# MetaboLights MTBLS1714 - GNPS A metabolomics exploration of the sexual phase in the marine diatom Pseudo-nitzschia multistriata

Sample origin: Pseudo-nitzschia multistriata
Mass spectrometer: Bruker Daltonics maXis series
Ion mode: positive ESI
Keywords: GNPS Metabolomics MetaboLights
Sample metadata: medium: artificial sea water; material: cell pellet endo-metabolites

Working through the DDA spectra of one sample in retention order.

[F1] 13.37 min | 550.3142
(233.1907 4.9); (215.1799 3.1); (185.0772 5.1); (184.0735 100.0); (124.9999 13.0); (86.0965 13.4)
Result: The ion is C26H49NO9P+. Class: Glycerophospholipids. Confidence 0.92.
Assigned peaks: m/z 86.0965 C5H12N+ | m/z 124.9999 C2H6O4P+ | m/z 184.0735 C5H15NO4P+ | m/z 233.1907 C16H25O+

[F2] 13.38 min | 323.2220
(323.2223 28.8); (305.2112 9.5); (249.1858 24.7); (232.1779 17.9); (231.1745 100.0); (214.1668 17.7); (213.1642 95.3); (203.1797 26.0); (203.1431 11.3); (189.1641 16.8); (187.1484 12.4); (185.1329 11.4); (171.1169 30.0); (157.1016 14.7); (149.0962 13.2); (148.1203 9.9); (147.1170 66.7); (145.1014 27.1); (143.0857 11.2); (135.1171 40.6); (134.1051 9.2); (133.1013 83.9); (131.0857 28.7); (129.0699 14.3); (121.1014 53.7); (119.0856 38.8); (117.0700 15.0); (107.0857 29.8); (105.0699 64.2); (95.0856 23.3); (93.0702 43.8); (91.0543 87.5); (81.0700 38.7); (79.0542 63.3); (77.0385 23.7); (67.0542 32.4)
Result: The ion is C19H31O4+. Confidence 1.00.
Assigned peaks: m/z 67.0542 C5H7+ | m/z 77.0385 C6H5+ | m/z 79.0542 C6H7+ | m/z 81.0700 C6H9+ | m/z 91.0543 C7H7+ | m/z 93.0702 C7H9+ | m/z 95.0856 C7H11+ | m/z 105.0699 C8H9+ | m/z 107.0857 C8H11+ | m/z 117.0700 C9H9+ | m/z 119.0856 C9H11+ | m/z 121.1014 C9H13+ | m/z 129.0699 C10H9+ | m/z 131.0857 C10H11+ | m/z 133.1013 C10H13+ | m/z 135.1171 C10H15+ | m/z 143.0857 C11H11+ | m/z 145.1014 C11H13+ | m/z 147.1170 C11H15+ | m/z 149.0962 C10H13O+ | m/z 157.1016 C12H13+ | m/z 171.1169 C13H15+ | m/z 187.1484 C14H19+ | m/z 189.1641 C14H21+ | m/z 203.1431 C14H19O+ | m/z 203.1797 C15H23+ | m/z 213.1642 C16H21+ | m/z 231.1745 C16H23O+ | m/z 249.1858 C16H25O2+ | m/z 305.2112 C19H29O3+ | m/z 323.2223 C19H31O4+ precursor

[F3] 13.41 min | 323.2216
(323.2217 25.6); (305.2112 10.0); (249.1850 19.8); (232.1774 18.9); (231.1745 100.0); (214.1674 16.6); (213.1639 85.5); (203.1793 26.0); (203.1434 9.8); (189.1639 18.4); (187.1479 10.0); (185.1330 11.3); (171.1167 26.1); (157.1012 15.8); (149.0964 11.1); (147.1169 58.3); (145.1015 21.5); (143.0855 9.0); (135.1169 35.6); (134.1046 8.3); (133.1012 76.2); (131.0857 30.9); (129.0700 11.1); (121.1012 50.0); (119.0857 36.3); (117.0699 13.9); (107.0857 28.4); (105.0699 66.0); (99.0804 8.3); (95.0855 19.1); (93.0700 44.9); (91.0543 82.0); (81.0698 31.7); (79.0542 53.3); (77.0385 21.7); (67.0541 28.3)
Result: The ion is C19H31O4+. Confidence 1.00.
Assigned peaks: m/z 67.0541 C5H7+ | m/z 77.0385 C6H5+ | m/z 79.0542 C6H7+ | m/z 81.0698 C6H9+ | m/z 91.0543 C7H7+ | m/z 93.0700 C7H9+ | m/z 95.0855 C7H11+ | m/z 99.0804 C6H11O+ | m/z 105.0699 C8H9+ | m/z 107.0857 C8H11+ | m/z 117.0699 C9H9+ | m/z 119.0857 C9H11+ | m/z 121.1012 C9H13+ | m/z 129.0700 C10H9+ | m/z 131.0857 C10H11+ | m/z 133.1012 C10H13+ | m/z 135.1169 C10H15+ | m/z 143.0855 C11H11+ | m/z 145.1015 C11H13+ | m/z 147.1169 C11H15+ | m/z 149.0964 C10H13O+ | m/z 157.1012 C12H13+ | m/z 171.1167 C13H15+ | m/z 187.1479 C14H19+ | m/z 189.1639 C14H21+ | m/z 203.1434 C14H19O+ | m/z 203.1793 C15H23+ | m/z 213.1639 C16H21+ | m/z 231.1745 C16H23O+ | m/z 249.1850 C16H25O2+ | m/z 305.2112 C19H29O3+ | m/z 323.2217 C19H31O4+ precursor

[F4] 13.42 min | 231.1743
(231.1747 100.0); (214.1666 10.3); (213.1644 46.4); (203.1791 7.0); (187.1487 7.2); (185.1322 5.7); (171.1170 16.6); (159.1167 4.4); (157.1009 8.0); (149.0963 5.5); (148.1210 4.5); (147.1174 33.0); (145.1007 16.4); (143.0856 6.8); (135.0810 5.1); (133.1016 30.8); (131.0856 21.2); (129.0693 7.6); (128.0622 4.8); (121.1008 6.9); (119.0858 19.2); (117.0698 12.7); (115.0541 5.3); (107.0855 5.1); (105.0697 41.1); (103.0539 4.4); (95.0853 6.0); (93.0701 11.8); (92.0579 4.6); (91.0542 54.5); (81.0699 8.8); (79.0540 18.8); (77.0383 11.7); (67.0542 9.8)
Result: The ion is C16H23O+. Confidence 1.00.
Assigned peaks: m/z 67.0542 C5H7+ | m/z 77.0383 C6H5+ | m/z 79.0540 C6H7+ | m/z 81.0699 C6H9+ | m/z 91.0542 C7H7+ | m/z 93.0701 C7H9+ | m/z 95.0853 C7H11+ | m/z 103.0539 C8H7+ | m/z 105.0697 C8H9+ | m/z 107.0855 C8H11+ | m/z 115.0541 C9H7+ | m/z 117.0698 C9H9+ | m/z 119.0858 C9H11+ | m/z 121.1008 C9H13+ | m/z 129.0693 C10H9+ | m/z 131.0856 C10H11+ | m/z 133.1016 C10H13+ | m/z 135.0810 C9H11O+ | m/z 143.0856 C11H11+ | m/z 145.1007 C11H13+ | m/z 147.1174 C11H15+ | m/z 149.0963 C10H13O+ | m/z 157.1009 C12H13+ | m/z 159.1167 C12H15+ | m/z 171.1170 C13H15+ | m/z 185.1322 C14H17+ | m/z 187.1487 C14H19+ | m/z 203.1791 C15H23+ | m/z 213.1644 C16H21+ | m/z 231.1747 C16H23O+ precursor

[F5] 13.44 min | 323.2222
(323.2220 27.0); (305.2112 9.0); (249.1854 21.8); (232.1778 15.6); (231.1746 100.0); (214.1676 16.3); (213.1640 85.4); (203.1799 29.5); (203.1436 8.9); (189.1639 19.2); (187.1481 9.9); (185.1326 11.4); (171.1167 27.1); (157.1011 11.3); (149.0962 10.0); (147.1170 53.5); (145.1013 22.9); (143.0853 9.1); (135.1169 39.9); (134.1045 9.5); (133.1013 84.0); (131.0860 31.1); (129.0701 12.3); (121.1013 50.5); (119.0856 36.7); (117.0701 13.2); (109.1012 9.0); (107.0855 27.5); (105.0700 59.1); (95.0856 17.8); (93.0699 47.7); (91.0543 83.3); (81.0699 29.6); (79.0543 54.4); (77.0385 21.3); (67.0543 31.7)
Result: The ion is C19H31O4+. Confidence 1.00.
Assigned peaks: m/z 67.0543 C5H7+ | m/z 77.0385 C6H5+ | m/z 79.0543 C6H7+ | m/z 81.0699 C6H9+ | m/z 91.0543 C7H7+ | m/z 93.0699 C7H9+ | m/z 95.0856 C7H11+ | m/z 105.0700 C8H9+ | m/z 107.0855 C8H11+ | m/z 109.1012 C8H13+ | m/z 117.0701 C9H9+ | m/z 119.0856 C9H11+ | m/z 121.1013 C9H13+ | m/z 129.0701 C10H9+ | m/z 131.0860 C10H11+ | m/z 133.1013 C10H13+ | m/z 135.1169 C10H15+ | m/z 143.0853 C11H11+ | m/z 145.1013 C11H13+ | m/z 147.1170 C11H15+ | m/z 149.0962 C10H13O+ | m/z 157.1011 C12H13+ | m/z 171.1167 C13H15+ | m/z 187.1481 C14H19+ | m/z 189.1639 C14H21+ | m/z 203.1436 C14H19O+ | m/z 203.1799 C15H23+ | m/z 213.1640 C16H21+ | m/z 231.1746 C16H23O+ | m/z 249.1854 C16H25O2+ | m/z 305.2112 C19H29O3+ | m/z 323.2220 C19H31O4+ precursor

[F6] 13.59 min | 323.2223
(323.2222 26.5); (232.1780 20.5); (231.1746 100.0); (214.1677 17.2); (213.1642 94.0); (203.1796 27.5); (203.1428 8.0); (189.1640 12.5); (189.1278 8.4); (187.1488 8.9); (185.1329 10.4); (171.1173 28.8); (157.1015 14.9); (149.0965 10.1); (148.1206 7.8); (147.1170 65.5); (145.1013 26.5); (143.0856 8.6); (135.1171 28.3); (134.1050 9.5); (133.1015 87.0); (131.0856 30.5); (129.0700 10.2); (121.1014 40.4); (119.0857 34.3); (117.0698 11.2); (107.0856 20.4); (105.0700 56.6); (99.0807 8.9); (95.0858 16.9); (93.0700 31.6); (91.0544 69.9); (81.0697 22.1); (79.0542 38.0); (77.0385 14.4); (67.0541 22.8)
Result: The ion is C19H31O4+. Confidence 1.00.
Assigned peaks: m/z 67.0541 C5H7+ | m/z 77.0385 C6H5+ | m/z 79.0542 C6H7+ | m/z 81.0697 C6H9+ | m/z 91.0544 C7H7+ | m/z 93.0700 C7H9+ | m/z 95.0858 C7H11+ | m/z 99.0807 C6H11O+ | m/z 105.0700 C8H9+ | m/z 107.0856 C8H11+ | m/z 117.0698 C9H9+ | m/z 119.0857 C9H11+ | m/z 121.1014 C9H13+ | m/z 129.0700 C10H9+ | m/z 131.0856 C10H11+ | m/z 133.1015 C10H13+ | m/z 135.1171 C10H15+ | m/z 143.0856 C11H11+ | m/z 145.1013 C11H13+ | m/z 147.1170 C11H15+ | m/z 149.0965 C10H13O+ | m/z 157.1015 C12H13+ | m/z 171.1173 C13H15+ | m/z 187.1488 C14H19+ | m/z 189.1278 C13H17O+ | m/z 189.1640 C14H21+ | m/z 203.1428 C14H19O+ | m/z 203.1796 C15H23+ | m/z 213.1642 C16H21+ | m/z 231.1746 C16H23O+ | m/z 323.2222 C19H31O4+ precursor

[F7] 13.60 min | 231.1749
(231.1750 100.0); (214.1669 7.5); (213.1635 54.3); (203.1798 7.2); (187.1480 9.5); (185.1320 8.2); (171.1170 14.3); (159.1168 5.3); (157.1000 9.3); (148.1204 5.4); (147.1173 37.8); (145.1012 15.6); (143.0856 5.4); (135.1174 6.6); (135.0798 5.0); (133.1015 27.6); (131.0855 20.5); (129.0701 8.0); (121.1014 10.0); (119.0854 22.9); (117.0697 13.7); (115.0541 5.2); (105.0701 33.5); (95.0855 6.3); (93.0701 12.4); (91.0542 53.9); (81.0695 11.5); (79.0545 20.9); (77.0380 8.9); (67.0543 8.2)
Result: The ion is C16H23O+. Confidence 1.00.
Assigned peaks: m/z 67.0543 C5H7+ | m/z 77.0380 C6H5+ | m/z 79.0545 C6H7+ | m/z 81.0695 C6H9+ | m/z 91.0542 C7H7+ | m/z 93.0701 C7H9+ | m/z 95.0855 C7H11+ | m/z 105.0701 C8H9+ | m/z 115.0541 C9H7+ | m/z 117.0697 C9H9+ | m/z 119.0854 C9H11+ | m/z 121.1014 C9H13+ | m/z 129.0701 C10H9+ | m/z 131.0855 C10H11+ | m/z 133.1015 C10H13+ | m/z 135.0798 C9H11O+ | m/z 135.1174 C10H15+ | m/z 143.0856 C11H11+ | m/z 145.1012 C11H13+ | m/z 147.1173 C11H15+ | m/z 159.1168 C12H15+ | m/z 171.1170 C13H15+ | m/z 185.1320 C14H17+ | m/z 187.1480 C14H19+ | m/z 203.1798 C15H23+ | m/z 213.1635 C16H21+ | m/z 231.1750 C16H23O+ precursor

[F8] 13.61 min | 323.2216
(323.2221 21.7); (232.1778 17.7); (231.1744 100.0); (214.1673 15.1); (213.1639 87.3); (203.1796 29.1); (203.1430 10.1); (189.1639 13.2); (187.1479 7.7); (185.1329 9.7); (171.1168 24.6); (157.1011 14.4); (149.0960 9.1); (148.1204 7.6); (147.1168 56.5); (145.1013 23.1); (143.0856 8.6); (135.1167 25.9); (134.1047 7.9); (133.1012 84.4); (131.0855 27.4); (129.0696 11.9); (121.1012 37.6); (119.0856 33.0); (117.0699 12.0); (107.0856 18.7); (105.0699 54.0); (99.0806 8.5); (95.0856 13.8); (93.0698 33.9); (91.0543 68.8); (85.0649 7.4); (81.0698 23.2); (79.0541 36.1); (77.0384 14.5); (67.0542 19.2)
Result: The ion is C19H31O4+. Confidence 1.00.
Assigned peaks: m/z 67.0542 C5H7+ | m/z 77.0384 C6H5+ | m/z 79.0541 C6H7+ | m/z 81.0698 C6H9+ | m/z 85.0649 C5H9O+ | m/z 91.0543 C7H7+ | m/z 93.0698 C7H9+ | m/z 95.0856 C7H11+ | m/z 99.0806 C6H11O+ | m/z 105.0699 C8H9+ | m/z 107.0856 C8H11+ | m/z 117.0699 C9H9+ | m/z 119.0856 C9H11+ | m/z 121.1012 C9H13+ | m/z 129.0696 C10H9+ | m/z 131.0855 C10H11+ | m/z 133.1012 C10H13+ | m/z 135.1167 C10H15+ | m/z 143.0856 C11H11+ | m/z 145.1013 C11H13+ | m/z 147.1168 C11H15+ | m/z 149.0960 C10H13O+ | m/z 157.1011 C12H13+ | m/z 171.1168 C13H15+ | m/z 187.1479 C14H19+ | m/z 189.1639 C14H21+ | m/z 203.1430 C14H19O+ | m/z 203.1796 C15H23+ | m/z 213.1639 C16H21+ | m/z 231.1744 C16H23O+ | m/z 323.2221 C19H31O4+ precursor

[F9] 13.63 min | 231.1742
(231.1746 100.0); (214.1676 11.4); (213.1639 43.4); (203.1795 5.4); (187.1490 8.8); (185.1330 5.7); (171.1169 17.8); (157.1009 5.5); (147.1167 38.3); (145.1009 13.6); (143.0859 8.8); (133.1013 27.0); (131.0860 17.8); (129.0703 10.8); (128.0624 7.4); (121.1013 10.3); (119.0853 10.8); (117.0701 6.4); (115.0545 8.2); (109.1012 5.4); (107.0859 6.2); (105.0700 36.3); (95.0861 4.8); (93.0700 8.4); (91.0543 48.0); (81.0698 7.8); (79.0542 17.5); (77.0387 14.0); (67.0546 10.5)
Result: The ion is C16H23O+. Confidence 1.00.
Assigned peaks: m/z 67.0546 C5H7+ | m/z 77.0387 C6H5+ | m/z 79.0542 C6H7+ | m/z 81.0698 C6H9+ | m/z 91.0543 C7H7+ | m/z 93.0700 C7H9+ | m/z 95.0861 C7H11+ | m/z 105.0700 C8H9+ | m/z 107.0859 C8H11+ | m/z 109.1012 C8H13+ | m/z 115.0545 C9H7+ | m/z 117.0701 C9H9+ | m/z 119.0853 C9H11+ | m/z 121.1013 C9H13+ | m/z 128.0624 C10H8+• | m/z 129.0703 C10H9+ | m/z 131.0860 C10H11+ | m/z 133.1013 C10H13+ | m/z 143.0859 C11H11+ | m/z 145.1009 C11H13+ | m/z 147.1167 C11H15+ | m/z 157.1009 C12H13+ | m/z 171.1169 C13H15+ | m/z 185.1330 C14H17+ | m/z 187.1490 C14H19+ | m/z 203.1795 C15H23+ | m/z 213.1639 C16H21+ | m/z 231.1746 C16H23O+ precursor

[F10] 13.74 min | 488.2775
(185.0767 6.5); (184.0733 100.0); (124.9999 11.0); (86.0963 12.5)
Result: The ion is C24H43NO7P+. Class: Glycerophospholipids. Confidence 0.99.
Assigned peaks: m/z 86.0963 C5H12N+ | m/z 124.9999 C2H6O4P+ | m/z 184.0733 C5H15NO4P+

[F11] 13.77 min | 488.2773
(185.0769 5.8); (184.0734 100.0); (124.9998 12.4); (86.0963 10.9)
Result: The ion is C24H43NO7P+. Class: Glycerophospholipids. Confidence 0.99.
Assigned peaks: m/z 86.0963 C5H12N+ | m/z 124.9998 C2H6O4P+ | m/z 184.0734 C5H15NO4P+

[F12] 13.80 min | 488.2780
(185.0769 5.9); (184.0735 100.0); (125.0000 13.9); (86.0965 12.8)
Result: The ion is C24H43NO7P+. Class: Glycerophospholipids. Confidence 0.99.
Assigned peaks: m/z 86.0965 C5H12N+ | m/z 125.0000 C2H6O4P+ | m/z 184.0735 C5H15NO4P+

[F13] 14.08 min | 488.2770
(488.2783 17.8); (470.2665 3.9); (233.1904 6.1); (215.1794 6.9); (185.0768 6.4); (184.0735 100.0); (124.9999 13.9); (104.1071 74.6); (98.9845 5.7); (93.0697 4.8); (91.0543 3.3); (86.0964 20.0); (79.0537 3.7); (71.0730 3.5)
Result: Lipid: LPC 16:4 (C24H42NO7P, [M+H]+).
Assigned peaks: m/z 86.0964 C5H12N+ | m/z 93.0697 C7H9+ | m/z 98.9845 H4O4P+ | m/z 104.1071 C5H14NO+ | m/z 124.9999 C2H6O4P+ | m/z 184.0735 C5H15NO4P+ | m/z 215.1794 C16H23+ | m/z 233.1904 C16H25O+ | m/z 488.2783 C24H43NO7P+ precursor

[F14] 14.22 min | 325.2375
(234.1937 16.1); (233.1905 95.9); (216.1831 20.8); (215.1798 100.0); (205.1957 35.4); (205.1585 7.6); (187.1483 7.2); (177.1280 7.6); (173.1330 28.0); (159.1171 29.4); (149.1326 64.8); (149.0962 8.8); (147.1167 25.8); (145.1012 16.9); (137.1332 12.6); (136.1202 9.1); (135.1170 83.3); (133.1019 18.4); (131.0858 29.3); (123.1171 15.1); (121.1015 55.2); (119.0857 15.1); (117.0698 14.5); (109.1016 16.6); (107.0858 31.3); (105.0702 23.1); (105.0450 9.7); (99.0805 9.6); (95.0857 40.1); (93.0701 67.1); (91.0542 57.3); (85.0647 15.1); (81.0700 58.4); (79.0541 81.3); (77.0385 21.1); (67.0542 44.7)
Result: The ion is C19H33O4+. Confidence 1.00.
Assigned peaks: m/z 67.0542 C5H7+ | m/z 77.0385 C6H5+ | m/z 79.0541 C6H7+ | m/z 81.0700 C6H9+ | m/z 85.0647 C5H9O+ | m/z 91.0542 C7H7+ | m/z 93.0701 C7H9+ | m/z 95.0857 C7H11+ | m/z 99.0805 C6H11O+ | m/z 105.0702 C8H9+ | m/z 107.0858 C8H11+ | m/z 109.1016 C8H13+ | m/z 117.0698 C9H9+ | m/z 119.0857 C9H11+ | m/z 121.1015 C9H13+ | m/z 123.1171 C9H15+ | m/z 131.0858 C10H11+ | m/z 133.1019 C10H13+ | m/z 135.1170 C10H15+ | m/z 137.1332 C10H17+ | m/z 145.1012 C11H13+ | m/z 147.1167 C11H15+ | m/z 149.0962 C10H13O+ | m/z 149.1326 C11H17+ | m/z 159.1171 C12H15+ | m/z 173.1330 C13H17+ | m/z 177.1280 C12H17O+ | m/z 205.1585 C14H21O+ | m/z 205.1957 C15H25+ | m/z 215.1798 C16H23+ | m/z 233.1905 C16H25O+

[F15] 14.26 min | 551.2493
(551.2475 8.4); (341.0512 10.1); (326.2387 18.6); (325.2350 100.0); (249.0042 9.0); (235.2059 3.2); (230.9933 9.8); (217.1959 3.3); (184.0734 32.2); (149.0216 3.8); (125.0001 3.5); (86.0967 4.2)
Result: No annotation.

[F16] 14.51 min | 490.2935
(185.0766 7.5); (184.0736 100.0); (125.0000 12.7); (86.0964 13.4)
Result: [M+H]+ of LPC 16:3, C24H44NO7P (rule-based lipid annotation).
Assigned peaks: m/z 86.0964 C5H12N+ | m/z 125.0000 C2H6O4P+ | m/z 184.0736 C5H15NO4P+

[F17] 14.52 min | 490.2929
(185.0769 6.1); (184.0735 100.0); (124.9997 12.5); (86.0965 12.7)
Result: Likely formula C24H44NO7P ([M+H]+, ion C24H45NO7P+). Class: Glycerophospholipids. Confidence 0.94.
Assigned peaks: m/z 86.0965 C5H12N+ | m/z 124.9997 C2H6O4P+ | m/z 184.0735 C5H15NO4P+

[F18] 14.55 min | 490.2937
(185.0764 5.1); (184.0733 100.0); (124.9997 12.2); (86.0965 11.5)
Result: Likely formula C24H44NO7P ([M+H]+, ion C24H45NO7P+). Class: Glycerophospholipids. Confidence 0.94.
Assigned peaks: m/z 86.0965 C5H12N+ | m/z 124.9997 C2H6O4P+ | m/z 184.0733 C5H15NO4P+
